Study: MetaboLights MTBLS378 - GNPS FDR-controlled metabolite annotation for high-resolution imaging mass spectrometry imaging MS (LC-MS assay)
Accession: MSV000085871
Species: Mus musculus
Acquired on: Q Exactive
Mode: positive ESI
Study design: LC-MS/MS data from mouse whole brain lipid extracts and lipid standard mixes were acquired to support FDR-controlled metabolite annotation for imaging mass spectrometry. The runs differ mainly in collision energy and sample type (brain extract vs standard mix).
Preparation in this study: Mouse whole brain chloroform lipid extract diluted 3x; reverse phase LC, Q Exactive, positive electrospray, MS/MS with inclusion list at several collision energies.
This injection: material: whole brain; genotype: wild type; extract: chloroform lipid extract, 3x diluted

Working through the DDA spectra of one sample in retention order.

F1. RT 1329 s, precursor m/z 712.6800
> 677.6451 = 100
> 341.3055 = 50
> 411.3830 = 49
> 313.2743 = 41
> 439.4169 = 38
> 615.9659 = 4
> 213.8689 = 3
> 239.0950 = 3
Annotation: diacylglycerol; DG 41:0; C44H86O5; [M+NH4]+.
Peaks: 313.2743: C19H37O3+ | 341.3055: C21H41O3+ | 411.3830: C26H51O3+ | 439.4169: C28H55O3+ | 677.6451: C44H85O4+ (loss of H2O + NH3)

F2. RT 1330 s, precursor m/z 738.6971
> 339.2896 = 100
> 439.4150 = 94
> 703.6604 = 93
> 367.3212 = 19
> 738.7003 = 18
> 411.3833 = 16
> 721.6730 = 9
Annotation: diacylglycerol; DG 18:1_25:0; C46H88O5; [M+NH4]+.
Peaks: 339.2896: C21H39O3+ | 367.3212: C23H43O3+ | 411.3833: C26H51O3+ | 439.4150: C28H55O3+ | 703.6604: C46H87O4+ (loss of H2O + NH3) | 721.6730: C46H89O5+ (loss of NH3) | 738.7003: precursor

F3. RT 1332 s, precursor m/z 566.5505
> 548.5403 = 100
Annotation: The ion is C36H72NO3+. Estimated probability 0.96.
Peaks: 548.5403: C36H70NO2+ (loss of H2O)

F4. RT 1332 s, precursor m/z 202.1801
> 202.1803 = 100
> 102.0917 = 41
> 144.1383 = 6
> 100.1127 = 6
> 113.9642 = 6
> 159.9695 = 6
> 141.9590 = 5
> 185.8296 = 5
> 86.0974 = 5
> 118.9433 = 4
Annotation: The ion is C11H24NO2+. Estimated probability 0.99.
Peaks: 86.0974: C5H12N+ (loss of C6H12O2) | 100.1127: C6H14N+ (loss of C5H10O2) | 102.0917: C5H12NO+ (loss of C6H12O) | 144.1383: C8H18NO+ (loss of C3H6O) | 202.1803: precursor
Ranked candidates: Cyclohexyl isovalerate, CC(C)CC(=O)OC1CCCCC1 as [M+NH4]+ (0.18) | 4-Hydroxy-1-(2-hydroxyethyl)-2,2,6,6-tetramethylpiperidine, CC1(C)CC(O)CC(C)(C)N1CCO as [M+H]+ (0.04) | 2-Hexenyl 2-methylbutyrate, CCCC=CCOC(=O)C(C)CC as [M+NH4]+ (0.03) | none of these (0.75)

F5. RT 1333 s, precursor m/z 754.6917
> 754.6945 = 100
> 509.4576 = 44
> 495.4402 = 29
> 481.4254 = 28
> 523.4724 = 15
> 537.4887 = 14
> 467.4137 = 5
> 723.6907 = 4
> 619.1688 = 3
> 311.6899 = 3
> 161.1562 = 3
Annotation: Lipid: TG 43:0 (C46H88O6, [M+NH4]+).
Peaks: 467.4137: C29H55O4+ | 481.4254: C30H57O4+ | 495.4402: C31H59O4+ | 509.4576: C32H61O4+ | 523.4724: C33H63O4+ | 537.4887: C34H65O4+ | 754.6945: precursor

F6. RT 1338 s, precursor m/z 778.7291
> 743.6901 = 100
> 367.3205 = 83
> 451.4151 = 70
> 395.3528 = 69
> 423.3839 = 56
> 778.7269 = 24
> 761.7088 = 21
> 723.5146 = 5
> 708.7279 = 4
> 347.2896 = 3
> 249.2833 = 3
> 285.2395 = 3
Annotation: Likely formula C49H92O5 ([M+NH4]+, ion C49H96NO5+). Likely class: Glycerolipids. Estimated probability 0.96.
Peaks: 367.3205: C23H43O3+ | 395.3528: C25H47O3+ | 423.3839: C27H51O3+ | 451.4151: C29H55O3+ | 743.6901: C49H91O4+ (loss of H2O + NH3) | 761.7088: C49H93O5+ (loss of NH3) | 778.7269: precursor

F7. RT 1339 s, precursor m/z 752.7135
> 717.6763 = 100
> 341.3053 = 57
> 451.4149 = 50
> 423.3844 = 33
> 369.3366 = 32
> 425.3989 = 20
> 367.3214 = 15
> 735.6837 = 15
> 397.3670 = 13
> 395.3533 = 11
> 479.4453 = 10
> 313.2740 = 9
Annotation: Lipid: DG 44:1 (C47H90O5, [M+NH4]+).
Peaks: 313.2740: C19H37O3+ | 341.3053: C21H41O3+ | 367.3214: C23H43O3+ | 369.3366: C23H45O3+ | 395.3533: C25H47O3+ | 397.3670: C25H49O3+ | 423.3844: C27H51O3+ | 425.3989: C27H53O3+ | 451.4149: C29H55O3+ | 479.4453: C31H59O3+ | 717.6763: C47H89O4+ (loss of H2O + NH3) | 735.6837: C47H91O5+ (loss of NH3)

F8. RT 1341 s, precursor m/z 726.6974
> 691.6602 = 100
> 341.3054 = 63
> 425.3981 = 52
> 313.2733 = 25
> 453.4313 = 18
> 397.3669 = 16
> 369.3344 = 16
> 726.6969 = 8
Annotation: Level 3: DG 42:0 | C45H88O5 | [M+NH4]+.
Peaks: 313.2733: C19H37O3+ | 341.3054: C21H41O3+ | 369.3344: C23H45O3+ | 397.3669: C25H49O3+ | 425.3981: C27H53O3+ | 453.4313: C29H57O3+ | 691.6602: C45H87O4+ (loss of H2O + NH3) | 726.6969: precursor

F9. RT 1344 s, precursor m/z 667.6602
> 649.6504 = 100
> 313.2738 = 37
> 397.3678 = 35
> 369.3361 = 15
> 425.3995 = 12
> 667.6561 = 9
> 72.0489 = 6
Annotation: The ion is C43H87O4+. Likely class: Glycerolipids. Estimated probability 0.99.
Peaks: 313.2738: C19H37O3+ | 369.3361: C23H45O3+ | 397.3678: C25H49O3+ | 425.3995: C27H53O3+ | 649.6504: C43H85O3+ (loss of H2O) | 667.6561: precursor

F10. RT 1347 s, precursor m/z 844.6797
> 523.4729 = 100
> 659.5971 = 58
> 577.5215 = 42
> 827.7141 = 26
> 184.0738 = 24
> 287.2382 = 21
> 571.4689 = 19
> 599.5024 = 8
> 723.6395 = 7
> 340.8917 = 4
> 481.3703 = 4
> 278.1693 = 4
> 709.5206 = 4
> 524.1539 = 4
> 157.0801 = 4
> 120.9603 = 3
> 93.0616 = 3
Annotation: The ion is C50H95KNO6+. Another ion of the same compound would help confirm this. Estimated probability 0.93.
Peaks: 184.0738: C7H15KNO2+ | 287.2382: C20H31O+ | 523.4729: C33H63O4+ | 577.5215: C37H69O4+ | 659.5971: C43H79O4+ (loss of C7H16KNO2) | 723.6395: C47H88KO2+ (loss of C3H7NO4)

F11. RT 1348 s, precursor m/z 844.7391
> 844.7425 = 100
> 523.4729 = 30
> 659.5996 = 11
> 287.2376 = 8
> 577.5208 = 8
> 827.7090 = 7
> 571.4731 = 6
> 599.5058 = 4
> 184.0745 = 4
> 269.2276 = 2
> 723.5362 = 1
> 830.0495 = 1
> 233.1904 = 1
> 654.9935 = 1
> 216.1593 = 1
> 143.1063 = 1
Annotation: Lipid: TG 50:4 (C53H94O6, [M+NH4]+). Sum composition; the individual chains are not resolved.
Peaks: 269.2276: C20H29+ | 287.2376: C20H31O+ | 523.4729: C33H63O4+ | 571.4731: C37H63O4+ | 577.5208: C37H69O4+ | 599.5058: C39H67O4+ | 659.5996: C43H79O4+ (loss of C10H19NO2) | 827.7090: C53H95O6+ (loss of NH3) | 844.7425: precursor

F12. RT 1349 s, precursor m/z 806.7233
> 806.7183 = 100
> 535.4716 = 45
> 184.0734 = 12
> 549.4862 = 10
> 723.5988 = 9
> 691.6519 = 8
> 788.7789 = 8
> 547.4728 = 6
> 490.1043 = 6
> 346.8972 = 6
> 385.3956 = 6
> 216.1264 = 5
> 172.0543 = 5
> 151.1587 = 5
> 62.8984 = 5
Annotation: Lipid: TG 47:2 (C50H92O6, [M+NH4]+).
Peaks: 535.4716: C34H63O4+ | 547.4728: C35H63O4+ | 549.4862: C35H65O4+ | 806.7183: precursor

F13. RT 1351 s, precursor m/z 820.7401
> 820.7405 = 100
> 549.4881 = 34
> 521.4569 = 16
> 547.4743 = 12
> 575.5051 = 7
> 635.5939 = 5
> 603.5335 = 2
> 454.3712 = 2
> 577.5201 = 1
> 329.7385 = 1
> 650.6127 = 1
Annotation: triacylglycerol; TG 48:2; C51H94O6; [M+NH4]+.
Peaks: 521.4569: C33H61O4+ | 547.4743: C35H63O4+ | 549.4881: C35H65O4+ | 575.5051: C37H67O4+ | 577.5201: C37H69O4+ | 603.5335: C39H71O4+ | 635.5939: C41H79O4+ (loss of C10H19NO2) | 820.7405: precursor

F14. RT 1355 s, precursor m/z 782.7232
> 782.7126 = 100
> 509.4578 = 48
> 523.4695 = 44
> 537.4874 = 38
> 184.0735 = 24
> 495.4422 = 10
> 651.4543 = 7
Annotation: [M+NH4]+ of TG 45:0, C48H92O6 (rule-based lipid annotation).
Peaks: 495.4422: C31H59O4+ | 509.4578: C32H61O4+ | 523.4695: C33H63O4+ | 537.4874: C34H65O4+

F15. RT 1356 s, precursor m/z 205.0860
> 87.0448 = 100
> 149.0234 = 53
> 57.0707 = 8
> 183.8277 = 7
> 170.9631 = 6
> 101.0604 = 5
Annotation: The ion is C12H13O3+. Estimated probability 0.98.
Peaks: 57.0707: C4H9+ (loss of C8H4O3) | 87.0448: C4H7O2+ (loss of C8H6O) | 101.0604: C5H9O2+ (loss of C7H4O) | 149.0234: C8H5O3+ (loss of C4H8)

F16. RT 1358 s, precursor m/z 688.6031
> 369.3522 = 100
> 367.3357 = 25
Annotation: Fragments are those of a cholesteryl ester. Mass fits CE 20:5, C47H74O2, as [M+NH4]+.
Peaks: 367.3357: C27H43+ | 369.3522: C27H45+

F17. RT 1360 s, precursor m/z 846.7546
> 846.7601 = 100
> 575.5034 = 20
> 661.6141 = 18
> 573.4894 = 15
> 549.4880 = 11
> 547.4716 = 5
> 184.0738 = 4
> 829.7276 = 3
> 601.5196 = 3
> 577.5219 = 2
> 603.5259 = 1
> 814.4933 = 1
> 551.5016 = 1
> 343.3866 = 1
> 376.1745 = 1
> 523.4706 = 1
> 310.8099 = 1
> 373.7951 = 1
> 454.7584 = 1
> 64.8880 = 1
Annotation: Level 3: TG 50:3 | C53H96O6 | [M+NH4]+.
Peaks: 523.4706: C33H63O4+ | 547.4716: C35H63O4+ | 549.4880: C35H65O4+ | 551.5016: C35H67O4+ | 573.4894: C37H65O4+ | 575.5034: C37H67O4+ | 577.5219: C37H69O4+ | 601.5196: C39H69O4+ | 661.6141: C43H81O4+ (loss of C10H19NO2) | 829.7276: C53H97O6+ (loss of NH3) | 846.7601: precursor

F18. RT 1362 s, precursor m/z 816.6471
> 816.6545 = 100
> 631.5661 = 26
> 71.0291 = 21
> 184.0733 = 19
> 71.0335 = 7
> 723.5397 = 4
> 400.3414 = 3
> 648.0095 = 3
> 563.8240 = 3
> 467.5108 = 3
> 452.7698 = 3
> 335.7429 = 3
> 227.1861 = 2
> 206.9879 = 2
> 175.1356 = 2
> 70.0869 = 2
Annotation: Lipid: PC 38:1 (C46H90NO8P, [M+H]+).
Peaks: 184.0733: C5H15NO4P+ | 400.3414: C23H46NO4+ | 631.5661: C41H75O4+ (loss of C5H16NO4P) | 816.6545: precursor

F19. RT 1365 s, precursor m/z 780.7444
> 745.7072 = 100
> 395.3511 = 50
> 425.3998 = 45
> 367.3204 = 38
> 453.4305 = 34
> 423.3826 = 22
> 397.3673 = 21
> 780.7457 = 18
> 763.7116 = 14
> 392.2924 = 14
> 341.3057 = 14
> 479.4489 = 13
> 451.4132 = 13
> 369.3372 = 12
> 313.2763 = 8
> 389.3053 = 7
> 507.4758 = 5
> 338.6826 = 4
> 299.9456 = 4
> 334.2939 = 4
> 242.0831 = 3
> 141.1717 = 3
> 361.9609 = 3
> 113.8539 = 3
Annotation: Tentative composition C49H98NO5+.
Peaks: 313.2763: C19H37O3+ | 341.3057: C21H41O3+ | 367.3204: C23H43O3+ | 369.3372: C23H45O3+ | 389.3053: C25H41O3+ | 395.3511: C25H47O3+ | 397.3673: C25H49O3+ | 423.3826: C27H51O3+ | 425.3998: C27H53O3+ | 451.4132: C29H55O3+ | 453.4305: C29H57O3+ | 479.4489: C31H59O3+ | 507.4758: C33H63O3+ | 745.7072: C49H93O4+ (loss of H2O + NH3) | 763.7116: C49H95O5+ (loss of NH3) | 780.7457: precursor

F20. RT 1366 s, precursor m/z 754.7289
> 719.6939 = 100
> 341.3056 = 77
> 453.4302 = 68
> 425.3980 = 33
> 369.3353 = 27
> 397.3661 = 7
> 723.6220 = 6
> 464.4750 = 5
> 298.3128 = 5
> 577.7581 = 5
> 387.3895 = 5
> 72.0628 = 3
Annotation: Fragments are those of a diacylglycerol. Mass fits DG 44:0, C47H92O5, as [M+NH4]+.
Peaks: 298.3128: C19H40NO+ | 341.3056: C21H41O3+ | 369.3353: C23H45O3+ | 397.3661: C25H49O3+ | 425.3980: C27H53O3+ | 453.4302: C29H57O3+ | 719.6939: C47H91O4+ (loss of H2O + NH3)

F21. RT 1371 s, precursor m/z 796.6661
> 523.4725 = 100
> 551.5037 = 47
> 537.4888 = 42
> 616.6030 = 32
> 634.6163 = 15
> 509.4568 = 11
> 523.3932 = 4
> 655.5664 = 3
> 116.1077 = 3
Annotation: Lipid HexCer 41:1;O3 (C47H91NO9, [M+H-H2O]+); chains and positions are not fixed. Estimated probability 0.92.
Peaks: 509.4568: C32H61O4+ | 523.4725: C33H63O4+ | 537.4888: C34H65O4+ | 551.5037: C35H67O4+ | 616.6030: C41H78NO2+ (loss of C6H12O6) | 634.6163: C41H80NO3+ (loss of C6H10O5)

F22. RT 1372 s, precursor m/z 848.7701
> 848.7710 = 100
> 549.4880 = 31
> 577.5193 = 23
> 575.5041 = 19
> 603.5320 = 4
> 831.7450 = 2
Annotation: [M+NH4]+ of TG 50:2, C53H98O6 (rule-based lipid annotation).
Peaks: 549.4880: C35H65O4+ | 575.5041: C37H67O4+ | 577.5193: C37H69O4+ | 603.5320: C39H71O4+ | 831.7450: C53H99O6+ (loss of NH3) | 848.7710: precursor
